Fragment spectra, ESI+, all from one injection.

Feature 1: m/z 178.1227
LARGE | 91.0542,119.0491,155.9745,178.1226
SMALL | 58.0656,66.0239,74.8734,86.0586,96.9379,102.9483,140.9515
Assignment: Ion formula C11H16NO+; adduct and structure open. Confidence 1.00. Elutes at 171 s.
Candidates for C11H16NO [M]+, with the chance of each: trimethyl(phenacyl)azanium, C[N+](C)(C)CC(=O)c1ccccc1 (23%) | (3-formylphenyl)methyl-trimethylazanium, C[N+](C)(C)Cc1cccc(C=O)c1 (18%) | (2-formylphenyl)methyl-trimethylazanium, C[N+](C)(C)Cc1ccccc1C=O (17%) | (4-formylphenyl)methyl-trimethylazanium, C[N+](C)(C)Cc1ccc(C=O)cc1 (4%) | other (38%)
Assigned peaks: 178.1226 = C11H16NO+ (precursor) | 119.0491 = C8H7O+ (loss of C3H9N) | 91.0542 = C7H7+ (loss of C4H9NO) | 58.0656 = C3H8N+ (loss of C8H8O)

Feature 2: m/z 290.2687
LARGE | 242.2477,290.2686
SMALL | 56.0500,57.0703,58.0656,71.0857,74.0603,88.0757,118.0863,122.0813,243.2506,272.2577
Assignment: C16H36NO3+; most likely C16H35NO3 as [M+H]+. No structure assigned. Likely class: Organonitrogen compounds. Confidence 0.90. Elutes at 302 s.
Candidates for C16H35NO3 [M+H]+, with the chance of each: N,N-bis(2-hydroxyethyl)dodecan-1-amine oxide, CCCCCCCCCCCC[N+]([O-])(CCO)CCO (49%) | other (51%)
Assigned peaks: 290.2686 = C16H36NO3+ (precursor) | 272.2577 = C16H34NO2+ (loss of H2O) | 242.2477 = C15H32NO+ (loss of CH4O2) | 122.0813 = C4H12NO3+ (loss of C12H24) | 118.0863 = C5H12NO2+ (loss of C11H24O) | 88.0757 = C4H10NO+ | 74.0603 = C3H8NO+ | 71.0857 = C5H11+ | 58.0656 = C3H8N+ | 57.0703 = C4H9+ | 56.0500 = C3H6N+

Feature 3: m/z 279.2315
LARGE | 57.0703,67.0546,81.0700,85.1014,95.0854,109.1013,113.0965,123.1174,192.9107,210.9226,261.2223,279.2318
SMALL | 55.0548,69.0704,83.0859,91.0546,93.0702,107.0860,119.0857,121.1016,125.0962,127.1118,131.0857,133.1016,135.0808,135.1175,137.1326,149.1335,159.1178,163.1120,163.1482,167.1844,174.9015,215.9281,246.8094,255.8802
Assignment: Ion formula C18H31O2+; adduct and structure open. Likely class: Fatty Acyls. Confidence 1.00. Elutes at 303 s.
Assigned peaks: 279.2318 = C18H31O2+ (precursor) | 261.2223 = C18H29O+ (loss of H2O) | 163.1482 = C12H19+ (loss of C6H12O2) | 163.1120 = C11H15O+ (loss of C7H16O) | 149.1335 = C11H17+ (loss of C7H14O2) | 137.1326 = C10H17+ (loss of C8H14O2) | 135.1175 = C10H15+ (loss of C8H16O2) | 135.0808 = C9H11O+ (loss of C9H20O) | 133.1016 = C10H13+ (loss of C8H18O2) | 131.0857 = C10H11+ (loss of C8H20O2) | 127.1118 = C8H15O+ (loss of C10H16O) | 125.0962 = C8H13O+ (loss of C10H18O) | 123.1174 = C9H15+ (loss of C9H16O2) | 121.1016 = C9H13+ (loss of C9H18O2) | 119.0857 = C9H11+ (loss of C9H20O2) | 113.0965 = C7H13O+ (loss of C11H18O) | 109.1013 = C8H13+ (loss of C10H18O2) | 107.0860 = C8H11+ (loss of C10H20O2) | 95.0854 = C7H11+ (loss of C11H20O2) | 93.0702 = C7H9+ (loss of C11H22O2) | 91.0546 = C7H7+ (loss of C11H24O2) | 85.1014 = C6H13+ (loss of C12H18O2) | 83.0859 = C6H11+ (loss of C12H20O2) | 81.0700 = C6H9+ (loss of C12H22O2) | 69.0704 = C5H9+ | 67.0546 = C5H7+ | 57.0703 = C4H9+ | 55.0548 = C4H7+

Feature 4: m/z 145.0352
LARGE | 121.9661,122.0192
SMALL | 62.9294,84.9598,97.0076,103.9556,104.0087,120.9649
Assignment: Not annotated. Elutes at 306 s.

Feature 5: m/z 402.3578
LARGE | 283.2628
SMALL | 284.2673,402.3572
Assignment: Ion formula C23H48NO4+; adduct and structure open. Confidence 0.95. Elutes at 395 s.
Assigned peaks: 402.3572 = C23H48NO4+ (precursor) | 283.2628 = C18H35O2+ (loss of C5H13NO2)

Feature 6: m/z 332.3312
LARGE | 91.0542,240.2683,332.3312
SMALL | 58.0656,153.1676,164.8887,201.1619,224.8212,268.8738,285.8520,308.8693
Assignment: Benzyl-dimethyl-tetradecylammonium, CCCCCCCCCCCCCC[N+](C)(C)Cc1ccccc1 or a close isomer (C23H42N, [M]+). Likely class: Benzene and substituted derivatives. Confidence 0.93. Elutes at 413 s.
Candidates for C23H42N [M]+, with the chance of each: Benzyl-dimethyl-tetradecylammonium, CCCCCCCCCCCCCC[N+](C)(C)Cc1ccccc1 (93%) | other (7%)
Assigned peaks: 332.3312 = C23H42N+ (precursor) | 240.2683 = C16H34N+ (loss of C7H8) | 91.0542 = C7H7+ | 58.0656 = C3H8N+

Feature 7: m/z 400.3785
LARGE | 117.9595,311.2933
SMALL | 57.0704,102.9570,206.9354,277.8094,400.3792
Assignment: Ion formula C24H50NO3+; adduct and structure open. Confidence 0.99. Elutes at 448 s.
Candidates for C24H50NO3 [M]+, with the chance of each: 2-hydroxyethyl-dimethyl-(2-octadecanoyloxyethyl)azanium, CCCCCCCCCCCCCCCCCC(=O)OCC[N+](C)(C)CCO (40%) | other (60%)
Assigned peaks: 400.3792 = C24H50NO3+ (precursor) | 311.2933 = C20H39O2+ (loss of C4H11NO) | 57.0704 = C4H9+

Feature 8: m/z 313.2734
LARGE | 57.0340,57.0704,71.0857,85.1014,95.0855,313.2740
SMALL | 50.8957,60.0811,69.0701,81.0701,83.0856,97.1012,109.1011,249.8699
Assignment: Ion formula C19H37O3+; adduct and structure open. Likely class: Glycerolipids. Confidence 1.00. Elutes at 463 s.
Assigned peaks: 313.2740 = C19H37O3+ (precursor) | 109.1011 = C8H13+ | 97.1012 = C7H13+ | 95.0855 = C7H11+ | 85.1014 = C6H13+ | 83.0856 = C6H11+ | 81.0701 = C6H9+ | 71.0857 = C5H11+ | 69.0701 = C5H9+ | 57.0704 = C4H9+ | 57.0340 = C3H5O+

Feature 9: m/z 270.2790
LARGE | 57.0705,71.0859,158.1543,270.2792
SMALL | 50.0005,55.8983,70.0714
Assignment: C17H36NO+; most likely C17H35NO as [M+H]+. No structure assigned. Confidence 0.97. Elutes at 469 s.
Candidates for C17H35NO [M+H]+, with the chance of each: N,N-bis(2-ethylhexyl)formamide, CCCCC(CC)CN(C=O)CC(CC)CCCC (28%) | N,N-dioctylformamide, CCCCCCCCN(C=O)CCCCCCCC (6%) | N-octylnonanamide, CCCCCCCCNC(=O)CCCCCCCC (4%) | other (62%)
Assigned peaks: 270.2792 = C17H36NO+ (precursor) | 158.1543 = C9H20NO+ (loss of C8H16) | 71.0859 = C5H11+ (loss of C12H25NO) | 57.0705 = C4H9+

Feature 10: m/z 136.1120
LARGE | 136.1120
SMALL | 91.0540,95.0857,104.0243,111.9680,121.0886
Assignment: Ion formula C9H14N+; adduct and structure open. Confidence 1.00. Elutes at 499 s.
Assigned peaks: 136.1120 = C9H14N+ (precursor) | 121.0886 = C8H11N+• | 95.0857 = C7H11+ (loss of C2H3N) | 91.0540 = C7H7+ (loss of C2H7N)

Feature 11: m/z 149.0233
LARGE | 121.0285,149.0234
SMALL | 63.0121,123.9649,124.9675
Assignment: Ion formula C8H5O3+; adduct and structure open. Confidence 0.96. Elutes at 513 s.
Assigned peaks: 149.0234 = C8H5O3+ (precursor) | 121.0285 = C7H5O2+ (loss of CO)

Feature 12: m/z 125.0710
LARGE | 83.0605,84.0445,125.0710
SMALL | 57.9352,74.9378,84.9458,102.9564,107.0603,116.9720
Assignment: Ion formula C6H9N2O+; adduct and structure open. Confidence 0.99. Elutes at 562 s.
Assigned peaks: 125.0710 = C6H9N2O+ (precursor) | 107.0603 = C6H7N2+ (loss of H2O) | 84.0445 = C4H6NO+ (loss of C2H3N) | 83.0605 = C4H7N2+ (loss of C2H2O)

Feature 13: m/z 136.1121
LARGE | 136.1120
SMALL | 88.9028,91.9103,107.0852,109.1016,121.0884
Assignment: Ion formula C9H14N+; adduct and structure open. Confidence 1.00. Elutes at 572 s.
Assigned peaks: 136.1120 = C9H14N+ (precursor) | 121.0884 = C8H11N+• | 109.1016 = C8H13+ (loss of HCN) | 107.0852 = C8H11+ (loss of CH3N)

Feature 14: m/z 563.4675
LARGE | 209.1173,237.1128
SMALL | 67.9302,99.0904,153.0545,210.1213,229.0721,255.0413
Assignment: Ion formula C35H63O5+; adduct and structure open. Confidence 0.98. Elutes at 620 s.
Assigned peaks: 237.1128 = C13H17O4+ | 209.1173 = C12H17O3+ | 153.0545 = C8H9O3+

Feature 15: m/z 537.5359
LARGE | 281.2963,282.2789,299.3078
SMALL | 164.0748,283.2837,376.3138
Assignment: C34H69N2O2+; most likely C34H68N2O2 as [M+H]+. No structure assigned. Likely class: Fatty Acyls. Confidence 0.99. Elutes at 668 s.
Candidates for C34H68N2O2 [M+H]+, with the chance of each: N-[2-(hexadecanoylamino)ethyl]hexadecanamide, CCCCCCCCCCCCCCCC(=O)NCCNC(=O)CCCCCCCCCCCCCCC (58%) | other (42%)
Assigned peaks: 282.2789 = C18H36NO+ | 281.2963 = C18H37N2+

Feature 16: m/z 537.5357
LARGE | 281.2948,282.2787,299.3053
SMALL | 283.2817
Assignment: C34H69N2O2+; most likely C34H68N2O2 as [M+H]+. No structure assigned. Likely class: Fatty Acyls. Confidence 0.99. Elutes at 698 s.
Candidates for C34H68N2O2 [M+H]+, with the chance of each: N-[2-(hexadecanoylamino)ethyl]hexadecanamide, CCCCCCCCCCCCCCCC(=O)NCCNC(=O)CCCCCCCCCCCCCCC (58%) | other (42%)
Assigned peaks: 299.3053 = C18H39N2O+ | 282.2787 = C18H36NO+ | 281.2948 = C18H37N2+

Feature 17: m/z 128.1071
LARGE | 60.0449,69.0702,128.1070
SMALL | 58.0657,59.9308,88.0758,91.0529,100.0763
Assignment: Ion formula C7H14NO+; adduct and structure open. Confidence 1.00. Elutes at 701 s.
Candidates for C7H13NO [M+H]+, with the chance of each: N-cyclopentylacetamide, CC(=O)NC1CCCC1 (17%) | 2,4,4-trimethyl-5,6-dihydro-1,3-oxazine, CC1=NC(C)(C)CCO1 (4%) | other (79%)
Assigned peaks: 128.1070 = C7H14NO+ (precursor) | 100.0763 = C5H10NO+ (loss of C2H4) | 88.0758 = C4H10NO+ (loss of C3H4) | 69.0702 = C5H9+ (loss of C2H5NO) | 60.0449 = C2H6NO+ (loss of C5H8) | 58.0657 = C3H8N+ (loss of C4H6O)

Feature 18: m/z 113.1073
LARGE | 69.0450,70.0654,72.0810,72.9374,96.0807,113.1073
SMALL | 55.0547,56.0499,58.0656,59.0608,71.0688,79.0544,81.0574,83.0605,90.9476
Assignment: Ion formula C6H13N2+; adduct and structure open. Confidence 1.00. Elutes at 705 s.
Assigned peaks: 113.1073 = C6H13N2+ (precursor) | 96.0807 = C6H10N+ (loss of NH3) | 83.0605 = C4H7N2+ (loss of C2H6) | 72.0810 = C4H10N+ (loss of C2H3N) | 70.0654 = C4H8N+ (loss of C2H5N) | 69.0450 = C3H5N2+ (loss of C3H8) | 58.0656 = C3H8N+ (loss of C3H5N) | 55.0547 = C4H7+ (loss of C2H6N2)

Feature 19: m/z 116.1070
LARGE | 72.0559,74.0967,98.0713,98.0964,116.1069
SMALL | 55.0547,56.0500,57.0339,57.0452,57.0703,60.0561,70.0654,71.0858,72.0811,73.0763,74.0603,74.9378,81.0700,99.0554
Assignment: Ion formula C6H14NO+; adduct and structure open. Confidence 1.00. Elutes at 705 s.
Assigned peaks: 116.1069 = C6H14NO+ (precursor) | 98.0964 = C6H12N+ (loss of H2O) | 81.0700 = C6H9+ (loss of H2O + NH3) | 74.0967 = C4H12N+ (loss of C2H2O) | 74.0603 = C3H8NO+ (loss of C3H6) | 72.0811 = C4H10N+ (loss of C2H4O) | 71.0858 = C5H11+ (loss of CH3NO) | 70.0654 = C4H8N+ (loss of C2H6O) | 57.0339 = C3H5O+ (loss of C3H9N) | 56.0500 = C3H6N+ (loss of C3H8O)

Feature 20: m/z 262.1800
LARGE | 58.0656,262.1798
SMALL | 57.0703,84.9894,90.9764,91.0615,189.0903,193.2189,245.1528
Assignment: Ion formula C16H24NO2+; adduct and structure open. Confidence 1.00. Elutes at 708 s.
Assigned peaks: 262.1798 = C16H24NO2+ (precursor) | 245.1528 = C16H21O2+ (loss of NH3) | 189.0903 = C12H13O2+ (loss of C4H11N) | 58.0656 = C3H8N+ | 57.0703 = C4H9+

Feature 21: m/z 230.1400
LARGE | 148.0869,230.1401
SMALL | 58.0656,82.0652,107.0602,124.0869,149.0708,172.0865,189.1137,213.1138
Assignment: Ion formula C12H16N5+; adduct and structure open. Likely class: Diazines. Confidence 1.00. Elutes at 708 s.
Assigned peaks: 230.1401 = C12H16N5+ (precursor) | 213.1138 = C12H13N4+ (loss of NH3) | 189.1137 = C10H13N4+ (loss of C2H3N) | 172.0865 = C10H10N3+ (loss of C2H6N2) | 148.0869 = C8H10N3+ (loss of C4H6N2) | 124.0869 = C6H10N3+ (loss of C6H6N2) | 107.0602 = C6H7N2+ (loss of C6H9N3) | 82.0652 = C5H8N+ (loss of C7H8N4) | 58.0656 = C3H8N+ (loss of C9H8N4)

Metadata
Mass spectrometer: Q Exactive
Study design: Mice received a single intraperitoneal dose of ampicillin, vancomycin or PBS control, and were sampled 1 and 6 days later across many body sites. The study asks how antibiotics change the metabolome of each organ. This subset covers female reproductive, kidney, bladder and adrenal tissues from plates 17-21.
Sample: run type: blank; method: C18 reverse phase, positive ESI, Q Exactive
Title: ABX 3D Mouse Plates 17-21
MassIVE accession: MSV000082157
